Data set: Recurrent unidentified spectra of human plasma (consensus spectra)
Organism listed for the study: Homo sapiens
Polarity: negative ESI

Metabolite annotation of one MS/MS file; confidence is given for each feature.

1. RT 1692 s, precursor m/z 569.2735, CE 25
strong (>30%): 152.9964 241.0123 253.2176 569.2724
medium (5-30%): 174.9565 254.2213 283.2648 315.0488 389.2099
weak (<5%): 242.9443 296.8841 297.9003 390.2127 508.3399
LPI 16:1, C25H47O12P, [M-H]-; lysophosphatidylinositol by its class-specific fragments.
Peak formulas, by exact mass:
- 152.9964 C3H6O5P-
- 241.0123 C6H10O8P-
- 253.2176 C16H29O2-
- 315.0488 C9H16O10P-
- 389.2099 C19H34O6P-
- 569.2724 precursor

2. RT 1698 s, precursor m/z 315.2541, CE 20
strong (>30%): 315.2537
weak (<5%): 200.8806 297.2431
The ion is C18H35O4-. Possibly formed in the source. Estimated probability 0.96.
Peak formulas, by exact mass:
- 297.2431 C18H33O3- loss of H2O
- 315.2537 precursor

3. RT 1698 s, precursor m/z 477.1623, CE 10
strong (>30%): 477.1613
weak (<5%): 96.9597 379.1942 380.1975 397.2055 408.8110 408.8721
The ion is C21H33O8S2-. Class: Steroids and steroid derivatives. Estimated probability 0.94.
Peak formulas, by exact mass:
- 96.9597 HO4S-
- 379.1942 C21H31O4S- loss of H2O4S
- 397.2055 C21H33O5S- loss of SO3
- 477.1613 precursor

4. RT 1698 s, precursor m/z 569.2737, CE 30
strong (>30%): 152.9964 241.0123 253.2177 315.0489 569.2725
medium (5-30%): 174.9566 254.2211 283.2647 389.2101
LPI 16:1, C25H47O12P, [M-H]-; lysophosphatidylinositol by its class-specific fragments. The chain is known only by its carbons and double bonds.
Peak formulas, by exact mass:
- 152.9964 C3H6O5P-
- 241.0123 C6H10O8P-
- 253.2177 C16H29O2-
- 315.0489 C9H16O10P-
- 389.2101 C19H34O6P-
- 569.2725 precursor

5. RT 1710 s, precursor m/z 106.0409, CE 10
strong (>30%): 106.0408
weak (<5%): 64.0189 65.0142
Likely formula C5H5N3 ([M-H]-, ion C5H4N3-). Estimated probability 0.98.
Structure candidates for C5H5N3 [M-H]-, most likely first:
- 0.06 2-(1-aminoethylidene)propanedinitrile, CC(N)=C(C#N)C#N
- 0.05 CC(CC#N)=NC#N (in silico)
- 0.89 something else
Peak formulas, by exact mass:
- 64.0189 C4H2N- loss of CH2N2
- 65.0142 C3HN2- loss of C2H3N
- 106.0408 precursor

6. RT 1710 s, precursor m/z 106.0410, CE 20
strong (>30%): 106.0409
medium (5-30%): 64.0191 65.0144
Likely formula C5H5N3 ([M-H]-, ion C5H4N3-). Estimated probability 0.98.
Structure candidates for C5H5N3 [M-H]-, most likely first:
- 0.06 2-(1-aminoethylidene)propanedinitrile, CC(N)=C(C#N)C#N
- 0.05 CC(CC#N)=NC#N (in silico)
- 0.89 something else
Peak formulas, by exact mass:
- 64.0191 C4H2N- loss of CH2N2
- 65.0144 C3HN2- loss of C2H3N
- 106.0409 precursor

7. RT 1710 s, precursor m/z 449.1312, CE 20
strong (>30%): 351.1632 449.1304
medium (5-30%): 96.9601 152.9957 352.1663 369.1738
The ion is C19H29O8S2-. Estimated probability 0.92.
Peak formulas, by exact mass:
- 96.9601 HO4S-
- 351.1632 C19H27O4S- loss of H2O4S
- 369.1738 C19H29O5S- loss of SO3
- 449.1304 precursor

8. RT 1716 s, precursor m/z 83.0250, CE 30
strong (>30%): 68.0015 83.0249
Likely formula C3H4N2O ([M-H]-, ion C3H3N2O-). Estimated probability 0.98.
Structure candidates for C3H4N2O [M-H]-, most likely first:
- 0.06 1,3-Dihydroimidazol-2-one, O=c1[nH]cc[nH]1
- 0.04 methyl cyanomethanimidate, COC(=N)C#N
- 0.90 something else
Peak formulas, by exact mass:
- 68.0015 C2N2O-•
- 83.0249 precursor
